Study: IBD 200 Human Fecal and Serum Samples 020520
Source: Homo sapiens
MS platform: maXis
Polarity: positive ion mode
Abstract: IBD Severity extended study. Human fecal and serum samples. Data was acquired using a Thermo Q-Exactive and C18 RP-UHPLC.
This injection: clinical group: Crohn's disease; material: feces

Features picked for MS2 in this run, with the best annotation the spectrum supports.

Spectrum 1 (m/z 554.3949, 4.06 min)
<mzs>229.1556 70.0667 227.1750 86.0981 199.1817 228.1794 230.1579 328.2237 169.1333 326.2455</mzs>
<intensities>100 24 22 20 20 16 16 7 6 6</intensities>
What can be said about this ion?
Fragments: 328.2237 C16H30N3O4+, 326.2455 C17H32N3O3+, 229.1556 C11H21N2O3+, 199.1817 C11H23N2O+. C28H52N5O6+; most likely C28H51N5O6 as [M+H]+. No structure assigned. Likely class: Polypeptides. Confidence 0.98.

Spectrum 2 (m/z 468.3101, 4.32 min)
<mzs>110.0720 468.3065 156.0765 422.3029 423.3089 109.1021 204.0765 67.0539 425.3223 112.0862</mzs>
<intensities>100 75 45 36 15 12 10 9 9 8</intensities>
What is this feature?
Ion formula C24H42N3O6+; adduct and structure open. Confidence 0.97.
Candidates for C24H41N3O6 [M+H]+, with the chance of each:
- O=C(O)CCCCCCCCCCCCCCCC(O)C(=O)NC(Cc1cnc[nH]1)C(=O)O (in silico) 0.10
- CCCCCCCCC1OOC(CCCCCCCC(=O)NC(Cc2cnc[nH]2)C(=O)O)O1 (in silico) 0.05
- not listed 0.85

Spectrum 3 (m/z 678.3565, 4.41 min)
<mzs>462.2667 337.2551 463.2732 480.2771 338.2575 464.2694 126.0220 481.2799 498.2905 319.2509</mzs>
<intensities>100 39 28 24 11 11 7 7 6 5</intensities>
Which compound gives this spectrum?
Fragment formulas: 337.2551 C24H33O+, 126.0220 C2H8NO3S+. C32H56NO12S+; most likely C32H55NO12S as [M+H]+. No structure assigned. Likely class: Steroids and steroid derivatives. Confidence 0.94.
Candidates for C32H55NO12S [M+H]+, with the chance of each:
- CC(CCC(=O)NCCS(=O)(=O)O)C1CCC2C3C(O)CC4CC(OC5OC(CO)C(O)C(O)C5O)CCC4(C)C3CC(O)C12C 0.43
- not listed 0.57

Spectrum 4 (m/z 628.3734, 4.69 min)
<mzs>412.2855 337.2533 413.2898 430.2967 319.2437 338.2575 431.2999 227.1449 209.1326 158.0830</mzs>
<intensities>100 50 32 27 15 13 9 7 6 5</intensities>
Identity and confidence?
C32H54NO11+; most likely C32H53NO11 as [M+H]+. No structure assigned. Likely class: Steroids and steroid derivatives. Confidence 0.98.
Candidates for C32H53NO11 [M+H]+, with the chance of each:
- CC(CCC(=O)NCC(=O)O)C1CCC2C3C(O)CC4CC(OC5OC(CO)C(O)C(O)C5O)CCC4(C)C3CC(O)C12C (in silico) 0.18
- not listed 0.82

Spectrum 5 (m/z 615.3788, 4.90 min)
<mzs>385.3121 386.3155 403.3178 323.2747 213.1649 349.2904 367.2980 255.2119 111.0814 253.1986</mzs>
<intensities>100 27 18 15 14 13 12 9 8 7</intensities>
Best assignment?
C32H55O11+; most likely C32H54O11 as [M+H]+. No structure assigned. Likely class: Steroids and steroid derivatives. Confidence 0.91.

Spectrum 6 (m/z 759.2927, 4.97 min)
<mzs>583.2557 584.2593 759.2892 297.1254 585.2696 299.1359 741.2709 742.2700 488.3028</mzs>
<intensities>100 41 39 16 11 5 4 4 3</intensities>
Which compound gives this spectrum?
C39H43N4O12+; most likely C39H42N4O12 as [M+H]+. No structure assigned. Likely class: Tetrapyrroles and derivatives. Confidence 0.94.

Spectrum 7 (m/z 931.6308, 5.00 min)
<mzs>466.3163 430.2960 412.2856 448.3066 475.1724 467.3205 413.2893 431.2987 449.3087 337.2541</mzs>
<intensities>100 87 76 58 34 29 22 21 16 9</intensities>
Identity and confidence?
Ion formula C52H87N2O12+; adduct and structure open. Likely class: Steroids and steroid derivatives. Confidence 1.00.

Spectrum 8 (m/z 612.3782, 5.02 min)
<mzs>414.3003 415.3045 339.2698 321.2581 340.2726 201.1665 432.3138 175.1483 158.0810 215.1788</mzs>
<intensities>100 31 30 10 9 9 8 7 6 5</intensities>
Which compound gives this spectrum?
C32H54NO10+; most likely C32H53NO10 as [M+H]+. No structure assigned. Likely class: Steroids and steroid derivatives. Confidence 0.94.
Candidates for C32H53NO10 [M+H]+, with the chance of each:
- CC(CCC(=O)NCC(=O)O)C1CCC2C3C(O)CC4CC(OC5OC(CO)C(O)C(O)C5O)CCC4(C)C3CCC12C (in silico) 0.11
- CC(CCC(=O)NCC(=O)O)C1CCC2C3CCC4CC(OC5OC(CO)C(O)C(O)C5O)CCC4(C)C3CC(O)C12C 0.06
- not listed 0.83

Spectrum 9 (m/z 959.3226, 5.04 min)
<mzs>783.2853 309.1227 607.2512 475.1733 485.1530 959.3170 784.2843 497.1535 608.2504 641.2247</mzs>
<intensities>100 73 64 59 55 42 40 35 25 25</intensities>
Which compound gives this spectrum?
C45H52N4NaO18+; most likely C45H52N4O18 as [M+Na]+. No structure assigned. Likely class: Tetrapyrroles and derivatives. Confidence 0.91.
Candidates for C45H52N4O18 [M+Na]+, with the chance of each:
- Bilirubin diglucuronide, C=CC1=C(C)C(=Cc2[nH]c(Cc3[nH]c(C=C4NC(=O)C(C)=C4C=C)c(C)c3CCC(=O)OC3OC(C(=O)O)C(O)C(O)C3O)c(CCC(=O)OC3OC(C(=O)O)C(O)C(O)C3O)c2C)NC1=O 0.18
- not listed 0.82

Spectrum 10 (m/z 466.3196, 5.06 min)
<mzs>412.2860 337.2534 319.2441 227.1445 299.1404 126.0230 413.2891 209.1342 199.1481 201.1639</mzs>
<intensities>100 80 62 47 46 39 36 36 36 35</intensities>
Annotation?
C26H43NO6, [M+H]+: glycocholic acid or an isomer (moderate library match). C(CC(O)=NCC(=O)O)C(C)C1CCC2C3C(O)CC4CC(O)CCC4(C)C3CC(O)C12C. (Lipids and lipid-like molecules / Steroids and steroid derivatives)

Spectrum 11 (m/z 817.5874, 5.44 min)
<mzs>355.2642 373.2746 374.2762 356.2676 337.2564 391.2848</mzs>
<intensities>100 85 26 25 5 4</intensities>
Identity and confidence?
Fragment formulas: 373.2746 C24H37O3+, 355.2642 C24H35O2+. Ion formula C48H81O10+; adduct and structure open. Likely class: Steroids and steroid derivatives. Confidence 1.00.
Candidates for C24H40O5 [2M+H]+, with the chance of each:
- cholic acid, CC(CCC(=O)O)C1CCC2C3C(O)CC4CC(O)CCC4(C)C3CC(O)C12C 0.30
- not listed 0.70

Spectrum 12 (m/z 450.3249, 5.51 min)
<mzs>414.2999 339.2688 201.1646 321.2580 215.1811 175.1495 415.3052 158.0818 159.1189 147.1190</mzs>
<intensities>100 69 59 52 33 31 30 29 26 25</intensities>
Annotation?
C26H43NO5, seen as [M+H]+. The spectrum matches Glycoursodeoxycholic acid, CC(CCC(=O)NCC(=O)O)C1CCC2C3C(O)CC4CC(O)CCC4(C)C3CCC12C (MSI level 2). The isomer glycodeoxycholic acid (CC(CCC(=O)NCC(=O)O)C1CCC2C3CCC4CC(O)CCC4(C)C3CC(O)C12C) fits about as well. (Lipids and lipid-like molecules / Steroids and steroid derivatives)

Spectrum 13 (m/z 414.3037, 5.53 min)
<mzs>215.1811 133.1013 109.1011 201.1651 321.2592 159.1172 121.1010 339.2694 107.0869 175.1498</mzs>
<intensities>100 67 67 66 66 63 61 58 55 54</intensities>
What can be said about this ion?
Ion formula C26H40NO3+; adduct and structure open. Likely class: Steroids and steroid derivatives. May be an in-source fragment. Confidence 1.00. Co-elutes with 12, which gives this ion as a fragment: possibly formed in the source.

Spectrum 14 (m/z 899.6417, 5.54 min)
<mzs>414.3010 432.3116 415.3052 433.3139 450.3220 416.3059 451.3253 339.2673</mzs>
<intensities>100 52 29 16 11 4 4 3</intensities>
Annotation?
Fragments: 450.3220 C26H44NO5+, 432.3116 C26H42NO4+, 414.3010 C26H40NO3+. Ion formula C52H87N2O10+; adduct and structure open. Likely class: Steroids and steroid derivatives. Confidence 1.00.

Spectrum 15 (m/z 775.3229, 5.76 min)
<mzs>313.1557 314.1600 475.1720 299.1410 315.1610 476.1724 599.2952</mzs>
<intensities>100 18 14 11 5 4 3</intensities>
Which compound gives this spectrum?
Main product ions: 475.1720 C23H27N2O9+, 313.1557 C18H21N2O3+. C40H47N4O12+; most likely C40H46N4O12 as [M+H]+. No structure assigned. Likely class: Tetrapyrroles and derivatives. Confidence 0.97.

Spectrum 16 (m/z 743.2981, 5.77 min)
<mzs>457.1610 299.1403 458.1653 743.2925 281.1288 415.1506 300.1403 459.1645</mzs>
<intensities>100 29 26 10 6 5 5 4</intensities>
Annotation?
Ion formula C39H43N4O11+; adduct and structure open. Another ion of the same compound would help confirm this. Confidence 0.92.

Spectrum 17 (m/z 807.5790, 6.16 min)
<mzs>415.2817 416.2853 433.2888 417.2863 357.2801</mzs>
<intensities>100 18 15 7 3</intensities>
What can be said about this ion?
Ion formula C48H80NaO8+; adduct and structure open. Likely class: Steroids and steroid derivatives. Confidence 0.97.

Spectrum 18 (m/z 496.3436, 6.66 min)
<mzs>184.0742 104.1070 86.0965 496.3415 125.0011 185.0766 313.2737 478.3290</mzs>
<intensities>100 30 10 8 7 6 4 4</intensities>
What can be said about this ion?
Assigned ions: 184.0742 C5H15NO4P+, 104.1070 C5H14NO+, 86.0965 C5H12N+. Level 3: LPC 16:0 | C24H50NO7P | [M+H]+.

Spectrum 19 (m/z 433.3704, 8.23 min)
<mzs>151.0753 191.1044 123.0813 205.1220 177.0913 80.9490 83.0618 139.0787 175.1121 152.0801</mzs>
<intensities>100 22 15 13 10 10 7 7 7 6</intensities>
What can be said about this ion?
Main product ions: 205.1220 C13H17O2+, 177.0913 C11H13O2+, 175.1121 C12H15O+, 151.0753 C9H11O2+, 123.0813 C8H11O+. C28H49O3+; most likely C28H48O3 as [M+H]+. No structure assigned. Likely class: Prenol lipids. Confidence 0.91.
Candidates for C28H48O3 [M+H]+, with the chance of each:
- 13'-Hydroxy-gamma-tocopherol, Cc1c(O)cc2c(c1C)OC(C)(CCCC(C)CCCC(C)CCCC(C)CO)CC2 0.30
- Cc1cc(O)c(C)c2c1OC(C)(CCCC(C)CCCC(C)CCCC(C)CO)CC2 (in silico) 0.04
- not listed 0.66

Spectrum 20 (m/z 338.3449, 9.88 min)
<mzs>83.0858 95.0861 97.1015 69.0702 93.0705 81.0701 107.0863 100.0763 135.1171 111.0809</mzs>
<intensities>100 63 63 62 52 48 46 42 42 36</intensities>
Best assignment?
Ion formula C22H44NO+; adduct and structure open. Likely class: Fatty Acyls. Confidence 1.00.
